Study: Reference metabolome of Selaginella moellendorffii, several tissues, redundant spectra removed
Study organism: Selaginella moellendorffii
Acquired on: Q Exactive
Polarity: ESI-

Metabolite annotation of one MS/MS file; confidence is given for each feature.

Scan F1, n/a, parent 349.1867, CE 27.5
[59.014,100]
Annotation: The ion is C16H29O8-. Confidence 0.99.
Peak assignments: 59.014: C2H3O2-

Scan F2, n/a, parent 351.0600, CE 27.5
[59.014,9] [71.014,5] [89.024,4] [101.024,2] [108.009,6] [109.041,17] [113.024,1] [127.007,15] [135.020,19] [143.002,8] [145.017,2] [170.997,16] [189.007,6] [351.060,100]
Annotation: Formula only (level 4): C11H17N2O9P, [M-H]-.
Peak assignments: 59.014: C2H3O2- | 71.014: C3H3O2- | 89.024: C3H5O3- | 101.024: C4H5O3- | 109.041: C5H5N2O- | 113.024: C5H5O3- | 170.997: C5H4N2O3P- (loss of C6H12O6) | 189.007: C5H6N2O4P- (loss of C6H10O5) | 351.060: C11H16N2O9P- precursor

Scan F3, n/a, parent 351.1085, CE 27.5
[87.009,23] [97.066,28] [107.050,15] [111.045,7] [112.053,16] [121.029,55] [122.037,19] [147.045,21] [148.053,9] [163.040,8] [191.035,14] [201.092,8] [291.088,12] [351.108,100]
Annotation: The ion is C17H19O8-. Confidence 0.96.
Peak assignments: 87.009: C3H3O3- | 97.066: C6H9O- | 107.050: C7H7O- | 111.045: C6H7O2- | 121.029: C7H5O2- | 122.037: C7H6O2-• | 147.045: C9H7O2- | 148.053: C9H8O2-• | 163.040: C9H7O3- (loss of C8H12O5) | 191.035: C10H7O4- (loss of C7H12O4) | 201.092: C13H13O2- (loss of C4H6O6) | 291.088: C15H15O6- (loss of C2H4O2) | 351.108: C17H19O8- precursor

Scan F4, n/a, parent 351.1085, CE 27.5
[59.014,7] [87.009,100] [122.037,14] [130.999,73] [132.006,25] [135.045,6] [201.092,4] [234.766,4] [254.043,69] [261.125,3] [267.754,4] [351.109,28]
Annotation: Likely formula C17H20O8 ([M-H]-, ion C17H19O8-). Confidence 0.97.
Peak assignments: 59.014: C2H3O2- | 87.009: C3H3O3- | 122.037: C7H6O2-• | 130.999: C4H3O5- | 135.045: C8H7O2- | 254.043: C11H10O7-• | 351.109: C17H19O8- precursor

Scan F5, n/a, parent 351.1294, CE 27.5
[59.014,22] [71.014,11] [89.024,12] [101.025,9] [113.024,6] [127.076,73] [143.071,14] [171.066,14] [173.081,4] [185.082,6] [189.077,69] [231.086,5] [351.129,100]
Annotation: The ion is C14H23O10-. Confidence 1.00.
Peak assignments: 59.014: C2H3O2- | 71.014: C3H3O2- | 89.024: C3H5O3- | 101.025: C4H5O3- | 113.024: C5H5O3- | 127.076: C7H11O2- | 143.071: C7H11O3- | 171.066: C8H11O4- (loss of C6H12O6) | 173.081: C8H13O4- (loss of C6H10O6) | 185.082: C9H13O4- (loss of C5H10O6) | 189.077: C8H13O5- (loss of C6H10O5) | 351.129: C14H23O10- precursor

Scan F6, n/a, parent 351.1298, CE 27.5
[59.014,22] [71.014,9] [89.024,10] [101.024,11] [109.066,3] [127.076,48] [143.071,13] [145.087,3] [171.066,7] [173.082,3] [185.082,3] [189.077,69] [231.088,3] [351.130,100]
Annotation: The ion is C14H23O10-. Confidence 1.00.
Peak assignments: 59.014: C2H3O2- | 71.014: C3H3O2- | 89.024: C3H5O3- | 101.024: C4H5O3- | 127.076: C7H11O2- | 143.071: C7H11O3- | 145.087: C7H13O3- | 171.066: C8H11O4- (loss of C6H12O6) | 173.082: C8H13O4- (loss of C6H10O6) | 189.077: C8H13O5- (loss of C6H10O5) | 231.088: C10H15O6- (loss of C4H8O4) | 351.130: C14H23O10- precursor

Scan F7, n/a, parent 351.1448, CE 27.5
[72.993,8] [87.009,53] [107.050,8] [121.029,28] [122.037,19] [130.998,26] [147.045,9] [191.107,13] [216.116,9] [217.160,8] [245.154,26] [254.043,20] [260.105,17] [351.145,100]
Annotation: Likely formula C18H24O7 ([M-H]-, ion C18H23O7-). Confidence 0.99.
Peak assignments: 72.993: C2HO3- | 87.009: C3H3O3- | 107.050: C7H7O- | 121.029: C7H5O2- | 122.037: C7H6O2-• | 130.998: C4H3O5- | 147.045: C9H7O2- | 191.107: C12H15O2- (loss of C6H8O5) | 216.116: C14H16O2-• | 217.160: C15H21O- (loss of C3H2O6) | 254.043: C11H10O7-• | 351.145: C18H23O7- precursor

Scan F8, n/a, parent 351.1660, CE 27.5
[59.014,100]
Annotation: The ion is C15H27O9-. Confidence 0.98.
Peak assignments: 59.014: C2H3O2-
Chance of each structure for C13H24O7 [M+CH3COO]-: CCC=CC(O)CCOC1OC(CO)C(O)C(O)C1O (5%) | OCC1CCC(OC2OC(CO)C(O)C(O)C2O)CC1 (3%) | Heptopyranosides, CCCCCCC(=O)OC1OC(CO)C(O)C(O)C1O (3%) | other (89%)

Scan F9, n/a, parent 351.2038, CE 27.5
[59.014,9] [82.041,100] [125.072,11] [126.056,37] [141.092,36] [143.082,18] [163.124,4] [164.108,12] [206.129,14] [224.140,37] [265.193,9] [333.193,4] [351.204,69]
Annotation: The ion is C17H27N4O4-. Confidence 0.98.
Peak assignments: 59.014: C2H3O2- | 82.041: C3H4N3- | 125.072: C6H9N2O- | 126.056: C6H8NO2- | 141.092: C8H13O2- | 143.082: C6H11N2O2- | 164.108: C10H14NO- (loss of C7H13N3O3) | 206.129: C11H16N3O- (loss of C6H11NO3) | 224.140: C11H18N3O2- (loss of C6H9NO2) | 265.193: C15H25N2O2- (loss of C2H2N2O2) | 333.193: C17H25N4O3- (loss of H2O) | 351.204: C17H27N4O4- precursor

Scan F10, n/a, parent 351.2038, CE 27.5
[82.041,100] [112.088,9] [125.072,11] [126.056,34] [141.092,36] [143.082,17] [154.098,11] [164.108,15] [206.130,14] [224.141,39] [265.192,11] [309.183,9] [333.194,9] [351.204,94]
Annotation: The ion is C17H27N4O4-. Confidence 0.98.
Peak assignments: 82.041: C3H4N3- | 112.088: C5H10N3- | 125.072: C6H9N2O- | 126.056: C6H8NO2- | 141.092: C8H13O2- | 143.082: C6H11N2O2- | 154.098: C7H12N3O- (loss of C10H15NO3) | 164.108: C10H14NO- (loss of C7H13N3O3) | 206.130: C11H16N3O- (loss of C6H11NO3) | 224.141: C11H18N3O2- (loss of C6H9NO2) | 265.192: C15H25N2O2- (loss of C2H2N2O2) | 309.183: C16H25N2O4- (loss of CH2N2) | 333.194: C17H25N4O3- (loss of H2O) | 351.204: C17H27N4O4- precursor

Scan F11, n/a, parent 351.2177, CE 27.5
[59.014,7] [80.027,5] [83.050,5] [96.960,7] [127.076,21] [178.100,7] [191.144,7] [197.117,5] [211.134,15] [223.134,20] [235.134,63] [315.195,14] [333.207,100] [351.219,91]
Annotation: The ion is C20H31O5-. Class: Fatty Acyls. Confidence 1.00.
Peak assignments: 59.014: C2H3O2- | 83.050: C5H7O- | 127.076: C7H11O2- | 191.144: C13H19O- (loss of C7H12O4) | 211.134: C12H19O3- (loss of C8H12O2) | 223.134: C13H19O3- (loss of C7H12O2) | 235.134: C14H19O3- (loss of C6H12O2) | 333.207: C20H29O4- (loss of H2O) | 351.219: C20H31O5- precursor

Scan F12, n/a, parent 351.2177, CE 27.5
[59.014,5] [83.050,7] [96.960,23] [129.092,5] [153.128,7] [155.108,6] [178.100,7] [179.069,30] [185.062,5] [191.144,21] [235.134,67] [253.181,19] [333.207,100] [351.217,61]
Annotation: Likely formula C20H32O5 ([M-H]-, ion C20H31O5-). Class: Fatty Acyls. Confidence 0.95.
Peak assignments: 59.014: C2H3O2- | 83.050: C5H7O- | 129.092: C7H13O2- | 153.128: C10H17O- (loss of C10H14O4) | 155.108: C9H15O2- (loss of C11H16O3) | 185.062: C12H9O2- (loss of C8H22O3) | 191.144: C13H19O- (loss of C7H12O4) | 235.134: C14H19O3- (loss of C6H12O2) | 253.181: C15H25O3- (loss of C5H6O2) | 333.207: C20H29O4- (loss of H2O) | 351.217: C20H31O5- precursor
Chance of each structure for C20H32O5 [M-H]-: 15-keto Prostaglandin E1, CCCCCC(=O)C=CC1C(O)CC(=O)C1CCCCCCC(=O)O (5%) | 20-hydroxy prostaglandin A1, O=C(O)CCCCCCC1C(=O)C=CC1C=CC(O)CCCCCO (5%) | other (90%)

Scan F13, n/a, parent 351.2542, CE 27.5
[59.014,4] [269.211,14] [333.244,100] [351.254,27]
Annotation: Likely formula C21H36O4 ([M-H]-, ion C21H35O4-). Confidence 0.91.
Peak assignments: 59.014: C2H3O2- | 333.244: C21H33O3- (loss of H2O) | 351.254: C21H35O4- precursor
Chance of each structure for C21H36O4 [M-H]-: CCC1CCC2C3CCC4CC(O)(O)C(O)(O)CC4(C)C3CCC12C (10%) | other (90%)

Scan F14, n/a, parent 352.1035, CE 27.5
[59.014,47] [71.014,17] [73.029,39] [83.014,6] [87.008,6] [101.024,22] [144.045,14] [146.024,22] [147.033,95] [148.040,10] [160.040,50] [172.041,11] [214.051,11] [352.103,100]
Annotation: Likely formula C16H19NO8 ([M-H]-, ion C16H18NO8-). Confidence 0.99.
Peak assignments: 59.014: C2H3O2- | 71.014: C3H3O2- | 73.029: C3H5O2- | 83.014: C4H3O2- | 87.008: C3H3O3- | 101.024: C4H5O3- | 144.045: C9H6NO- | 147.033: C8H5NO2-• | 148.040: C8H6NO2- | 160.040: C9H6NO2- (loss of C7H12O6) | 172.041: C10H6NO2- (loss of C6H12O6) | 214.051: C12H8NO3- (loss of C4H10O5) | 352.103: C16H18NO8- precursor

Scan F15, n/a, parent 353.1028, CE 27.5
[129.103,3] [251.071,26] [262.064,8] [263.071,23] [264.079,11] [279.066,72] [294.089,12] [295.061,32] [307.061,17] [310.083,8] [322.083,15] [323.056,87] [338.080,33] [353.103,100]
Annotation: The ion is C20H17O6-. Confidence 1.00.
Peak assignments: 251.071: C16H11O3- (loss of C4H6O3) | 263.071: C17H11O3- (loss of C3H6O3) | 264.079: C17H12O3-• | 279.066: C17H11O4- (loss of C3H6O2) | 295.061: C17H11O5- (loss of C3H6O) | 307.061: C18H11O5- (loss of C2H6O) | 323.056: C18H11O6- (loss of C2H6) | 338.080: C19H14O6-• | 353.103: C20H17O6- precursor

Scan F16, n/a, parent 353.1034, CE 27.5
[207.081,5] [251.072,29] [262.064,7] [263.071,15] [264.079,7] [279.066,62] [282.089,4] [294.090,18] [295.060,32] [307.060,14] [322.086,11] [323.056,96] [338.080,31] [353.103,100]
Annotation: The ion is C20H17O6-. Confidence 1.00.
Peak assignments: 207.081: C15H11O- (loss of C5H6O5) | 251.072: C16H11O3- (loss of C4H6O3) | 263.071: C17H11O3- (loss of C3H6O3) | 279.066: C17H11O4- (loss of C3H6O2) | 294.090: C18H14O4-• | 322.086: C19H14O5-• | 323.056: C18H11O6- (loss of C2H6) | 338.080: C19H14O6-• | 353.103: C20H17O6- precursor

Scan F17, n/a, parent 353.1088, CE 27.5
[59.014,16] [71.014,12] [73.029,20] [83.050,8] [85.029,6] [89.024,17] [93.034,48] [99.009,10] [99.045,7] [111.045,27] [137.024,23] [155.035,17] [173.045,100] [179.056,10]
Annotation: Likely formula C13H22O11 ([M-H]-, ion C13H21O11-). Class: Organooxygen compounds. Confidence 0.99.
Peak assignments: 59.014: C2H3O2- | 71.014: C3H3O2- | 73.029: C3H5O2- | 83.050: C5H7O- | 85.029: C4H5O2- | 89.024: C3H5O3- | 93.034: C6H5O- | 99.009: C4H3O3- | 99.045: C5H7O2- | 111.045: C6H7O2- | 137.024: C7H5O3- | 155.035: C7H7O4- (loss of C6H14O7) | 173.045: C7H9O5- (loss of C6H12O6) | 179.056: C6H11O6- (loss of C7H10O5)
Chance of each structure for C13H22O11 [M-H]-: O=C(O)C1(O)CC(O)C(OC2OC(CO)C(O)C(O)C2O)C(O)C1 (in silico) (8%) | O=C(O)C1(OC2OC(CO)C(O)C(O)C2O)CC(O)C(O)C(O)C1 (in silico) (5%) | O=C(O)C1(O)CC(O)C(O)C(OC2OC(CO)C(O)C(O)C2O)C1 (in silico) (3%) | other (84%)

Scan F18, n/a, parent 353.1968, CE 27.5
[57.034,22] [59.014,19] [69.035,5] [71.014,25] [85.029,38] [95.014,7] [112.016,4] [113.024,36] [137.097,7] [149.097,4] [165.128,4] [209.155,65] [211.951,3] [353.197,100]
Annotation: Likely formula C19H30O6 ([M-H]-, ion C19H29O6-). Confidence 0.99.
Peak assignments: 57.034: C3H5O- | 59.014: C2H3O2- | 69.035: C4H5O- | 71.014: C3H3O2- | 85.029: C4H5O2- | 95.014: C5H3O2- | 113.024: C5H5O3- | 137.097: C9H13O- | 149.097: C10H13O- | 209.155: C13H21O2- (loss of C6H8O4) | 353.197: C19H29O6- precursor

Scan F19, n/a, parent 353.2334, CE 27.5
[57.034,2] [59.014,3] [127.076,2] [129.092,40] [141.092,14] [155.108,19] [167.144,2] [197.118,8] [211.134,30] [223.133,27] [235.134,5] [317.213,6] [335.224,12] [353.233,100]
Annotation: The ion is C20H33O5-. Confidence 1.00.
Peak assignments: 57.034: C3H5O- | 59.014: C2H3O2- | 127.076: C7H11O2- | 129.092: C7H13O2- | 141.092: C8H13O2- | 155.108: C9H15O2- (loss of C11H18O3) | 167.144: C11H19O- (loss of C9H14O4) | 197.118: C11H17O3- (loss of C9H16O2) | 211.134: C12H19O3- (loss of C8H14O2) | 223.133: C13H19O3- (loss of C7H14O2) | 235.134: C14H19O3- (loss of C6H14O2) | 317.213: C20H29O3- (loss of 2 H2O) | 335.224: C20H31O4- (loss of H2O) | 353.233: C20H33O5- precursor

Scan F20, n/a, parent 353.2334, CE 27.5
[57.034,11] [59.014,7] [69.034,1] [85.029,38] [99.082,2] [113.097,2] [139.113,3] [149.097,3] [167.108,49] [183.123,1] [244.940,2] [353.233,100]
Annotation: The ion is C20H33O5-. Class: Fatty Acyls. Confidence 1.00.
Peak assignments: 57.034: C3H5O- | 59.014: C2H3O2- | 85.029: C4H5O2- | 99.082: C6H11O- | 139.113: C9H15O- | 149.097: C10H13O- | 167.108: C10H15O2- (loss of C10H18O3) | 353.233: C20H33O5- precursor

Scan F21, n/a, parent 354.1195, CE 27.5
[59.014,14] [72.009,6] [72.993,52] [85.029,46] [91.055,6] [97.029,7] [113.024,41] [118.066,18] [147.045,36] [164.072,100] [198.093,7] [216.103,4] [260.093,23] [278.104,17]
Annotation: Likely formula C16H21NO8 ([M-H]-, ion C16H20NO8-). Class: Carboxylic acids and derivatives. Confidence 0.99.
Peak assignments: 59.014: C2H3O2- | 72.009: C2H2NO2- | 72.993: C2HO3- | 85.029: C4H5O2- | 91.055: C7H7- | 97.029: C5H5O2- | 113.024: C5H5O3- | 118.066: C8H8N- | 147.045: C9H7O2- | 164.072: C9H10NO2- (loss of C7H10O6) | 198.093: C13H12NO- (loss of C3H8O7) | 260.093: C14H14NO4- (loss of C2H6O4) | 278.104: C14H16NO5- (loss of C2H4O3)

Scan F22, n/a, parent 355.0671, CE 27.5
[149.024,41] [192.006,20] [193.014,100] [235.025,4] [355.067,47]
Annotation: Likely formula C15H16O10 ([M-H]-, ion C15H15O10-). Confidence 0.99.
Peak assignments: 149.024: C8H5O3- | 193.014: C9H5O5- (loss of C6H10O5) | 235.025: C11H7O6- (loss of C4H8O4) | 355.067: C15H15O10- precursor

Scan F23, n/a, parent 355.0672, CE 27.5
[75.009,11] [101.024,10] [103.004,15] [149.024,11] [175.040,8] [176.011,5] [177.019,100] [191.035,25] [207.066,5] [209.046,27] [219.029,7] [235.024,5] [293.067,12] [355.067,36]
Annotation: Likely formula C15H16O10 ([M-H]-, ion C15H15O10-). Confidence 0.97.
Peak assignments: 75.009: C2H3O3- | 101.024: C4H5O3- | 103.004: C3H3O4- | 149.024: C8H5O3- | 175.040: C10H7O3- (loss of C5H8O7) | 177.019: C9H5O4- (loss of C6H10O6) | 191.035: C10H7O4- (loss of C5H8O6) | 207.066: C11H11O4- (loss of C4H4O6) | 209.046: C10H9O5- (loss of C5H6O5) | 235.024: C11H7O6- (loss of C4H8O4) | 293.067: C14H13O7- (loss of CH2O3) | 355.067: C15H15O10- precursor

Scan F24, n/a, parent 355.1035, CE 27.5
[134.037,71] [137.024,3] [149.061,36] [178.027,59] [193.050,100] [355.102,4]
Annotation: [M-H]- of C16H20O9: Feruloyl Hexoside, COc1cc(C=CC(=O)OC2OC(CO)C(O)C(O)C2O)ccc1O, or an isomer much like it. Class: Cinnamic acids and derivatives. Confidence 0.94.
Peak assignments: 134.037: C8H6O2-• | 149.061: C9H9O2- | 178.027: C9H6O4-• | 193.050: C10H9O4- (loss of C6H10O5) | 355.102: C16H19O9- precursor
Chance of each structure for C16H20O9 [M-H]-: Feruloyl Hexoside, COc1cc(C=CC(=O)OC2OC(CO)C(O)C(O)C2O)ccc1O (41%) | other (59%)

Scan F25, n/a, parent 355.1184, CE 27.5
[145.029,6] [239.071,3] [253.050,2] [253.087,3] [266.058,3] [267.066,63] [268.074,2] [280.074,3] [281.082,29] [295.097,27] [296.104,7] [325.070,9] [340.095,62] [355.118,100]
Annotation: The ion is C20H19O6-. Confidence 1.00.
Peak assignments: 145.029: C9H5O2- | 253.087: C16H13O3- (loss of C4H6O3) | 267.066: C16H11O4- (loss of C4H8O2) | 281.082: C17H13O4- (loss of C3H6O2) | 295.097: C18H15O4- (loss of C2H4O2) | 340.095: C19H16O6-• | 355.118: C20H19O6- precursor

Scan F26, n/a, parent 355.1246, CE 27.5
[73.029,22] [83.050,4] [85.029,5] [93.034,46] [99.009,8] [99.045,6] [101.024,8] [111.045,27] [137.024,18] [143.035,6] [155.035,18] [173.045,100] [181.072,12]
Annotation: Likely formula C13H24O11 ([M-H]-, ion C13H23O11-). Class: Organooxygen compounds. Confidence 0.97.
Peak assignments: 73.029: C3H5O2- | 83.050: C5H7O- | 85.029: C4H5O2- | 93.034: C6H5O- | 99.009: C4H3O3- | 99.045: C5H7O2- | 101.024: C4H5O3- | 111.045: C6H7O2- | 137.024: C7H5O3- | 143.035: C6H7O4- | 155.035: C7H7O4- | 173.045: C7H9O5- (loss of C6H14O6) | 181.072: C6H13O6- (loss of C7H10O5)

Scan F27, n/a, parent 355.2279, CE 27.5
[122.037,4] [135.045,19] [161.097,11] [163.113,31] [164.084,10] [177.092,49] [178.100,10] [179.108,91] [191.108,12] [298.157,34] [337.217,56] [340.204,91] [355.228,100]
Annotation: The ion is C23H31O3-. Confidence 1.00.
Peak assignments: 135.045: C8H7O2- | 161.097: C11H13O- (loss of C12H18O2) | 163.113: C11H15O- (loss of C12H16O2) | 164.084: C10H12O2-• | 177.092: C11H13O2- (loss of C12H18O) | 178.100: C11H14O2-• | 179.108: C11H15O2- (loss of C12H16O) | 191.108: C12H15O2- (loss of C11H16O) | 298.157: C19H22O3-• | 337.217: C23H29O2- (loss of H2O) | 340.204: C22H28O3-• | 355.228: C23H31O3- precursor

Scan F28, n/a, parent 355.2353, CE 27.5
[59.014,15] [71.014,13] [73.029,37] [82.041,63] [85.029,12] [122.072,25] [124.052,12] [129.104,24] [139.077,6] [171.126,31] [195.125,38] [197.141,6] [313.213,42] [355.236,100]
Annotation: Likely formula C17H32N4O4 ([M-H]-, ion C17H31N4O4-). Confidence 0.94.
Peak assignments: 59.014: C2H3O2- | 71.014: C3H3O2- | 73.029: C3H5O2- | 82.041: C3H4N3- | 85.029: C4H5O2- | 122.072: C6H8N3- | 124.052: C5H6N3O- | 129.104: C6H13N2O- | 139.077: C8H11O2- | 171.126: C7H15N4O- (loss of C10H16O3) | 195.125: C9H15N4O- (loss of C8H16O3) | 197.141: C9H17N4O- (loss of C8H14O3) | 313.213: C16H29N2O4- (loss of CH2N2) | 355.236: C17H31N4O4- precursor

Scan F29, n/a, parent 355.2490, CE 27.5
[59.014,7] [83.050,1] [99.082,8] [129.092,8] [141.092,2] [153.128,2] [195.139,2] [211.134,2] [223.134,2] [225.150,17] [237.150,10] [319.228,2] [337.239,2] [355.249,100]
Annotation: The ion is C20H35O5-. Class: Fatty Acyls. Confidence 1.00.
Peak assignments: 59.014: C2H3O2- | 83.050: C5H7O- | 99.082: C6H11O- | 129.092: C7H13O2- | 141.092: C8H13O2- | 153.128: C10H17O- | 195.139: C12H19O2- (loss of C8H16O3) | 211.134: C12H19O3- (loss of C8H16O2) | 223.134: C13H19O3- (loss of C7H16O2) | 225.150: C13H21O3- (loss of C7H14O2) | 237.150: C14H21O3- (loss of C6H14O2) | 319.228: C20H31O3- (loss of 2 H2O) | 337.239: C20H33O4- (loss of H2O) | 355.249: C20H35O5- precursor

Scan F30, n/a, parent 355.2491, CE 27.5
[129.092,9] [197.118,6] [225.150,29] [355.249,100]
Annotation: The ion is C20H35O5-. Confidence 0.99.
Peak assignments: 129.092: C7H13O2- | 197.118: C11H17O3- (loss of C9H18O2) | 225.150: C13H21O3- (loss of C7H14O2) | 355.249: C20H35O5- precursor

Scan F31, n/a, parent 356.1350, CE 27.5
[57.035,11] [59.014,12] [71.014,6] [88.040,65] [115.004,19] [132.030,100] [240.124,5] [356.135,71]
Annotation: The ion is C16H22NO8-. Class: Carboxylic acids and derivatives. Confidence 0.97.
Peak assignments: 57.035: C3H5O- | 59.014: C2H3O2- | 71.014: C3H3O2- | 88.040: C3H6NO2- | 115.004: C4H3O4- | 132.030: C4H6NO4- | 240.124: C12H18NO4- (loss of C4H4O4) | 356.135: C16H22NO8- precursor

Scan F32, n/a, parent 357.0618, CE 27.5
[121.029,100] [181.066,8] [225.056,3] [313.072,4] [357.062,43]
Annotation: Likely formula C18H14O8 ([M-H]-, ion C18H13O8-). Confidence 0.98.
Peak assignments: 121.029: C7H5O2- | 181.066: C13H9O- (loss of C5H4O7) | 313.072: C17H13O6- (loss of CO2) | 357.062: C18H13O8- precursor
Chance of each structure for C18H14O8 [M-H]-: 4-[2-(4-carboxybenzoyl)oxyethoxycarbonyl]benzoic acid, O=C(O)c1ccc(C(=O)OCCOC(=O)c2ccc(C(=O)O)cc2)cc1 (30%) | 3-[2-(3-carboxybenzoyl)oxyethoxycarbonyl]benzoic acid, O=C(O)c1cccc(C(=O)OCCOC(=O)c2cccc(C(=O)O)c2)c1 (5%) | other (65%)

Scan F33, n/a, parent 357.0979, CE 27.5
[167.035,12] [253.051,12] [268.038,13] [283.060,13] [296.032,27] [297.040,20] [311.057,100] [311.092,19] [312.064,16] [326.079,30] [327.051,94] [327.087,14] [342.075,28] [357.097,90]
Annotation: The ion is C19H17O7-. Confidence 0.99.
Peak assignments: 167.035: C8H7O4- (loss of C11H10O3) | 253.051: C15H9O4- (loss of C4H8O3) | 268.038: C15H8O5-• | 297.040: C16H9O6- (loss of C3H8O) | 311.057: C17H11O6- (loss of C2H6O) | 311.092: C18H15O5- (loss of CH2O2) | 312.064: C17H12O6-• | 326.079: C18H14O6-• | 327.051: C17H11O7- (loss of C2H6) | 327.087: C18H15O6- (loss of CH2O) | 342.075: C18H14O7-• | 357.097: C19H17O7- precursor
